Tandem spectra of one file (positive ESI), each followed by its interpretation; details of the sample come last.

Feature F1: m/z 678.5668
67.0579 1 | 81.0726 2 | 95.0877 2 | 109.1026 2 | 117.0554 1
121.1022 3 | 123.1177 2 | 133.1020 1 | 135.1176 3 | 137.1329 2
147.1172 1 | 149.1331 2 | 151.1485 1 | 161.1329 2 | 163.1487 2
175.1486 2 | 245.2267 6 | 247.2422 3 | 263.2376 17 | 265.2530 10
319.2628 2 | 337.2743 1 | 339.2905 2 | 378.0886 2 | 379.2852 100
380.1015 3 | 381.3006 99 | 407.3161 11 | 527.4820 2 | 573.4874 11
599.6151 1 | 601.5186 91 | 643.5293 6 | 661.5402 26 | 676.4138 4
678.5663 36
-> Tentative composition C41H76NO6+. Observed at 485 s.
Assigned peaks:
678.5663 precursor
661.5402 C41H73O6+
643.5293 C41H71O5+
601.5186 C39H69O4+
573.4874 C37H65O4+
407.3161 C25H43O4+
381.3006 C23H41O4+
379.2852 C23H39O4+
265.2530 C18H33O+
263.2376 C18H31O+
245.2267 C18H29+

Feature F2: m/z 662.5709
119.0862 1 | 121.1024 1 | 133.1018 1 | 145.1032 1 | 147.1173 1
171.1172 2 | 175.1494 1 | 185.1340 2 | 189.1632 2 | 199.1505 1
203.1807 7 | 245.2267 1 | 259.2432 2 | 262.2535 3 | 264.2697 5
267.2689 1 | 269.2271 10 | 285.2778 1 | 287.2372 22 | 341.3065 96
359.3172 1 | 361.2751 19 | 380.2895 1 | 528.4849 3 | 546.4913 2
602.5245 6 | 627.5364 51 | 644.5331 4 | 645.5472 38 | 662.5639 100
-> Lipid: DG 18:0_20:4 (C41H72O5, [M+NH4]+). Chain lengths come from the fragments; sn-positions and double-bond positions are open. Observed at 487 s.
Assigned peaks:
645.5472 C41H73O5+
627.5364 C41H71O4+
361.2751 C23H37O3+
341.3065 C21H41O3+
287.2372 C20H31O+
269.2271 C20H29+
264.2697 C18H34N+
203.1807 C15H23+

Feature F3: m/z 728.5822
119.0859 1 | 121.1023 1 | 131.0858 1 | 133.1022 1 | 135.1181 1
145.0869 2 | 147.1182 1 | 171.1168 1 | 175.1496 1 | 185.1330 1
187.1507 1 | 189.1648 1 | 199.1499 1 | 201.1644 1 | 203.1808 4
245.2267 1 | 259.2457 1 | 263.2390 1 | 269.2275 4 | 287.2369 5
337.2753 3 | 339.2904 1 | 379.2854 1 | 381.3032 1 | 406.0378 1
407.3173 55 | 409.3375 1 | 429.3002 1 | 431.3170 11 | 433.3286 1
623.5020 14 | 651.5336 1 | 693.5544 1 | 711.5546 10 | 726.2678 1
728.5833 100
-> Likely formula C45H74O6 ([M+NH4]+, ion C45H78NO6+). Likely class: Glycerolipids. Confidence 0.93. Observed at 488 s.
Assigned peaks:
728.5833 precursor
711.5546 C45H75O6+
623.5020 C41H67O4+
431.3170 C27H43O4+
407.3173 C25H43O4+
337.2753 C21H37O3+
287.2369 C20H31O+
269.2275 C20H29+
203.1808 C15H23+
145.0869 C7H13O3+

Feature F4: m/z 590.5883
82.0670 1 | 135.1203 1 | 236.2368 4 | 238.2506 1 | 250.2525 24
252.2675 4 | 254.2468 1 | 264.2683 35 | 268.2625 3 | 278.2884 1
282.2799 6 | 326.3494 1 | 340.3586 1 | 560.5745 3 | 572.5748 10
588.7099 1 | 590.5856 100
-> Composition C39H76NO2+; not identified further. Likely class: Sphingolipids. Confidence 0.99. Observed at 495 s.
Assigned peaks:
590.5856 precursor
572.5748 C39H74NO+
560.5745 C38H74NO+
282.2799 C18H36NO+
268.2625 C17H34NO+
264.2683 C18H34N+
252.2675 C17H34N+
250.2525 C17H32N+
236.2368 C16H30N+

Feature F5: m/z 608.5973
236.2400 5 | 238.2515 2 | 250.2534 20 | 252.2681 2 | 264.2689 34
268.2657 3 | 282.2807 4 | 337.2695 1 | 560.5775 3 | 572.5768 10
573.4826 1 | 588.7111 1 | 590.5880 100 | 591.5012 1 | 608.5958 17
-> Level 3: Cer 39:1;O2 | C39H77NO3 | [M+H]+. Observed at 495 s.
Assigned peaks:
608.5958 precursor
590.5880 C39H76NO2+
572.5768 C39H74NO+
282.2807 C18H36NO+
264.2689 C18H34N+
250.2534 C17H32N+

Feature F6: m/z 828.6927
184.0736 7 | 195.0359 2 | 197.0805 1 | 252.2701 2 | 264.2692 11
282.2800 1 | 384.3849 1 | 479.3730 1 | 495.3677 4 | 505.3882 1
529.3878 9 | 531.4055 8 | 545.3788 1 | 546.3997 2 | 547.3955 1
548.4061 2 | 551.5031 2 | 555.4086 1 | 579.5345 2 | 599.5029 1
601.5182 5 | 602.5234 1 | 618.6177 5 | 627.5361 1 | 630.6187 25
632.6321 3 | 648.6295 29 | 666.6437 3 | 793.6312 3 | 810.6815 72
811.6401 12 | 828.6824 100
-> Likely formula C48H93NO9 ([M+H]+, ion C48H94NO9+). Likely class: Sphingolipids. Confidence 0.96. Observed at 496 s.
Assigned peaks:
810.6815 C48H92NO8+
648.6295 C42H82NO3+
632.6321 C42H82NO2+
630.6187 C42H80NO2+
618.6177 C41H80NO2+
264.2692 C18H34N+

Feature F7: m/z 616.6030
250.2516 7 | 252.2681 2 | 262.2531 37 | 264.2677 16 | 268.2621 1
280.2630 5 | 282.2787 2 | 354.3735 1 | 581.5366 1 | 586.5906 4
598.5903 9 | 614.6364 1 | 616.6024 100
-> Composition C41H78NO2+; not identified further. Likely class: Fatty Acyls. Confidence 1.00. Observed at 497 s.
Assigned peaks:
616.6024 precursor
598.5903 C41H76NO+
586.5906 C40H76NO+
282.2787 C18H36NO+
280.2630 C18H34NO+
264.2677 C18H34N+
262.2531 C18H32N+
252.2681 C17H34N+

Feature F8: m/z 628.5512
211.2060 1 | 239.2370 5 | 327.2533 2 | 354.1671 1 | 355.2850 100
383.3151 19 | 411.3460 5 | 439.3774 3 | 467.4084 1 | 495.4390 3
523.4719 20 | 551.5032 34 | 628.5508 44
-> Likely formula C37H70O6 ([M+NH4]+, ion C37H74NO6+). Confidence 0.99. Observed at 497 s.
Assigned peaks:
628.5508 precursor
551.5032 C35H67O4+
523.4719 C33H63O4+
411.3460 C25H47O4+
383.3151 C23H43O4+
355.2850 C21H39O4+
239.2370 C16H31O+

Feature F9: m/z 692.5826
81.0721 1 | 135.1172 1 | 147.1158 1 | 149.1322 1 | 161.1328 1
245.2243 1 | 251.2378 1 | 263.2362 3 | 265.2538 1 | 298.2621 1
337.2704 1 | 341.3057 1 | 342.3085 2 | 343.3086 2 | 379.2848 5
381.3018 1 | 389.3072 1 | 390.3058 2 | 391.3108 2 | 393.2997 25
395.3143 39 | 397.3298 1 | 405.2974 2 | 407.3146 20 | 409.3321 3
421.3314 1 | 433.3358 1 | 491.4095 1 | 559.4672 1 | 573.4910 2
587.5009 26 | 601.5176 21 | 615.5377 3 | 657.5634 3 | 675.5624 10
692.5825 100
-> Likely formula C42H74O6 ([M+NH4]+, ion C42H78NO6+). Likely class: Glycerolipids. Confidence 0.90. Observed at 503 s.
Assigned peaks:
692.5825 precursor
615.5377 C40H71O4+
601.5176 C39H69O4+
587.5009 C38H67O4+
409.3321 C25H45O4+
407.3146 C25H43O4+
395.3143 C24H43O4+
393.2997 C24H41O4+
379.2848 C23H39O4+
263.2362 C18H31O+

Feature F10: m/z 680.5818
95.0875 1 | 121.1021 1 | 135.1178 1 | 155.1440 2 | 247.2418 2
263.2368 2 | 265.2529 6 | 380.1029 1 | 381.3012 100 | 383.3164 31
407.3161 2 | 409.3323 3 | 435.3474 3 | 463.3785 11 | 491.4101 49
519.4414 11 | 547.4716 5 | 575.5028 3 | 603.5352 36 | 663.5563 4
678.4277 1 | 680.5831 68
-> Level 3: TG 38:2 | C41H74O6 | [M+NH4]+. Sum composition; the individual chains are not resolved. Observed at 505 s.
Assigned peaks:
680.5831 precursor
603.5352 C39H71O4+
547.4716 C35H63O4+
519.4414 C33H59O4+
491.4101 C31H55O4+
463.3785 C29H51O4+
383.3164 C23H43O4+
381.3012 C23H41O4+
265.2529 C18H33O+

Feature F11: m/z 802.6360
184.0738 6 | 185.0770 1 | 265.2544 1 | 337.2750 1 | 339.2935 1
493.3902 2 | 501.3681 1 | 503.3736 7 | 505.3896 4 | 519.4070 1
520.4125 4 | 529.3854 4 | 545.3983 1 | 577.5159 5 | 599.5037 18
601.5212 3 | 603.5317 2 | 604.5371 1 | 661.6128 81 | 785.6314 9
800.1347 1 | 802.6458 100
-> Formula only (level 4): ion C45H89NO8P+; adduct uncertain. Observed at 506 s.
Assigned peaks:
661.6128 C43H81O4+
529.3854 C26H58O8P+
520.4125 C28H59NO5P+
184.0738 C5H15NO4P+

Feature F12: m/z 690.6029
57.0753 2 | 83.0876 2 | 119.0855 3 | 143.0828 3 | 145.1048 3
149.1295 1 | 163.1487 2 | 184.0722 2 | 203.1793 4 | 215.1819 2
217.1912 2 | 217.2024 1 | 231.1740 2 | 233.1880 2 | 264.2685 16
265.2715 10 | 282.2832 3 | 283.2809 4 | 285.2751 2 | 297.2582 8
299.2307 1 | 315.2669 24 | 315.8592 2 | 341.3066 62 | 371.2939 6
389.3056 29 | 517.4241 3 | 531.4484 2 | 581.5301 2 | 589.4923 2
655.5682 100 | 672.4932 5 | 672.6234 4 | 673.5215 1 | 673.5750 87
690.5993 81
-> DG 18:0_22:4, C43H76O5, [M+NH4]+; diacylglycerol by its class-specific fragments. Chain lengths come from the fragments; sn-positions and double-bond positions are open. Observed at 507 s.
Assigned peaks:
690.5993 precursor
673.5750 C43H77O5+
655.5682 C43H75O4+
389.3056 C25H41O3+
371.2939 C25H39O2+
341.3066 C21H41O3+
315.2669 C22H35O+
297.2582 C22H33+
264.2685 C18H34N+
203.1793 C15H23+

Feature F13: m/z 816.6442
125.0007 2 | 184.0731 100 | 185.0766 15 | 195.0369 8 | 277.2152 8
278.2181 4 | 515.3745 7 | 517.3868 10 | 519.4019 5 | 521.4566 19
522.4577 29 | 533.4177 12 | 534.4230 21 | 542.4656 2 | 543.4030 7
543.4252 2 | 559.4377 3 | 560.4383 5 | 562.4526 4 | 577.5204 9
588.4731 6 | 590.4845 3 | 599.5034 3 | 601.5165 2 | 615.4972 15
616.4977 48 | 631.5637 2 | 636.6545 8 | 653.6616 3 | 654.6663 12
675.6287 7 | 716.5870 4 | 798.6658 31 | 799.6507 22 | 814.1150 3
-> Level 4: C46H91NO8P+. Observed at 511 s.
Assigned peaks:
675.6287 C44H83O4+
588.4731 C33H67NO5P+
577.5204 C37H69O4+
543.4030 C27H60O8P+
521.4566 C33H61O4+
277.2152 C18H29O2+
184.0731 C5H15NO4P+

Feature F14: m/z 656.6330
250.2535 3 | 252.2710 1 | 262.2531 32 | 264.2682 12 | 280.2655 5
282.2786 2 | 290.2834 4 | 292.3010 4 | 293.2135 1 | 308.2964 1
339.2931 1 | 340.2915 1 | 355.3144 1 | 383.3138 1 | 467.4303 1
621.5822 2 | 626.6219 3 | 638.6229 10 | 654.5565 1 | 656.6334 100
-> Composition C44H82NO2+; not identified further. Confidence 0.98. Observed at 515 s.
Assigned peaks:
656.6334 precursor
638.6229 C44H80NO+
626.6219 C43H80NO+
292.3010 C20H38N+
290.2834 C20H36N+
282.2786 C18H36NO+
264.2682 C18H34N+
262.2531 C18H32N+
250.2535 C17H32N+

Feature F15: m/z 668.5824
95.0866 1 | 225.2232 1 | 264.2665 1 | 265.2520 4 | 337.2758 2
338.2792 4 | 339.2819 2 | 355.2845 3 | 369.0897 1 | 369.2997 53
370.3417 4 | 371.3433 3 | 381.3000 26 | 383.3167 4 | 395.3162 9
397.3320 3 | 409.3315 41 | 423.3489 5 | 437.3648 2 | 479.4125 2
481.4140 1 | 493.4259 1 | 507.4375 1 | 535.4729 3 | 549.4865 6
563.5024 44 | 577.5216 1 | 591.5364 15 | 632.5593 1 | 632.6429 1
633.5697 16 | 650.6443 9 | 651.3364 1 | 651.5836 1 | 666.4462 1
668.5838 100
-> Composition C40H78NO6+; not identified further. Likely class: Glycerolipids. Confidence 0.97. Observed at 515 s.
Assigned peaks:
668.5838 precursor
633.5697 C40H75NO4+•
591.5364 C38H71O4+
563.5024 C36H67O4+
549.4865 C35H65O4+
535.4729 C34H63O4+
423.3489 C26H47O4+
409.3315 C25H45O4+
397.3320 C24H45O4+
395.3162 C24H43O4+
383.3167 C23H43O4+
381.3000 C23H41O4+
369.2997 C22H41O4+
355.2845 C21H39O4+
337.2758 C21H37O3+
265.2520 C18H33O+

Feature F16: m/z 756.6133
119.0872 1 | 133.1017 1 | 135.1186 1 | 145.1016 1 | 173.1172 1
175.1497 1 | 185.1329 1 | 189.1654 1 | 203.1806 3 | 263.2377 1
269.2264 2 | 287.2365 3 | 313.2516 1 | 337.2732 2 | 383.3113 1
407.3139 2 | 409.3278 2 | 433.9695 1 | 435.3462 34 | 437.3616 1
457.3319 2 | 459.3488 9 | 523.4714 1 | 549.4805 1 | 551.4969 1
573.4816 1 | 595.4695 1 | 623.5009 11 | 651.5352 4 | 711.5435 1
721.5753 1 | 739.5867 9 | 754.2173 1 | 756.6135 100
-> triacylglycerol; TG 44:6; C47H78O6; [M+NH4]+. Observed at 516 s.
Assigned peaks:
756.6135 precursor
739.5867 C47H79O6+
651.5352 C43H71O4+
623.5009 C41H67O4+
459.3488 C29H47O4+
457.3319 C29H45O4+
435.3462 C27H47O4+
407.3139 C25H43O4+
337.2732 C21H37O3+
287.2365 C20H31O+
269.2264 C20H29+
203.1806 C15H23+
173.1172 C9H17O3+

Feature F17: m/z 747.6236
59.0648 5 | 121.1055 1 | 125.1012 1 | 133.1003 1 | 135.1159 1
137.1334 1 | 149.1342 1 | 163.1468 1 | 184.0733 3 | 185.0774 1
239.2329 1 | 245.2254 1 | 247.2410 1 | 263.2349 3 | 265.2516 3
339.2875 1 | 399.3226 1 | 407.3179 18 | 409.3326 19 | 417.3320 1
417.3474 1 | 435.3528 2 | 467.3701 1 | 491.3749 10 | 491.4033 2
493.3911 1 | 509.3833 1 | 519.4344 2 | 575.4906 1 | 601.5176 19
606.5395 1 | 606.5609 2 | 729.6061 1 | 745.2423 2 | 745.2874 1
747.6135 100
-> Composition C45H83N2O6+; not identified further. This ion alone may not settle the call. Confidence 0.94. Observed at 518 s.
Assigned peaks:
606.5609 C42H72NO+
519.4344 C28H59N2O6+
509.3833 C30H53O6+
493.3911 C30H53O5+
491.4033 C26H55N2O6+
491.3749 C30H51O5+
417.3474 C26H45N2O2+
417.3320 C22H45N2O5+
409.3326 C25H45O4+
407.3179 C25H43O4+
265.2516 C18H33O+
247.2410 C18H31+
245.2254 C18H29+
184.0733 C9H12O4+•

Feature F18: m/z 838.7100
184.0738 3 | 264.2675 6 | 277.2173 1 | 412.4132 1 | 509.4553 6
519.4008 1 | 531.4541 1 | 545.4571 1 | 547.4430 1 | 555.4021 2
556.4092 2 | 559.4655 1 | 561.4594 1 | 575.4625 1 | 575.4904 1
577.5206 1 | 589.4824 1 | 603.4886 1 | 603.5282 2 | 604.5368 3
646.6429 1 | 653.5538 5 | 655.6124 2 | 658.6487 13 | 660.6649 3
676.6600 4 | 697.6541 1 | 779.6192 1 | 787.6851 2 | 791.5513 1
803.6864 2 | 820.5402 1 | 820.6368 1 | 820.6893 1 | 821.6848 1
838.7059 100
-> [M+H]+ of HexCer 18:1;O2/26:1, C50H95NO8 (rule-based lipid annotation). Double-bond positions are not determined. Observed at 520 s.
Assigned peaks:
838.7059 precursor
821.6848 C50H93O8+
676.6600 C44H86NO3+
660.6649 C44H86NO2+
658.6487 C44H84NO2+
646.6429 C47H82+•
577.5206 C37H69O4+
575.4904 C33H67O7+
509.4553 C32H61O4+
412.4132 C26H54NO2+
277.2173 C18H29O2+
264.2675 C18H34N+

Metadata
Species named by the depositors: Homo sapiens/Rattus norvegicus
This injection: method: QTOF positive mode
Study: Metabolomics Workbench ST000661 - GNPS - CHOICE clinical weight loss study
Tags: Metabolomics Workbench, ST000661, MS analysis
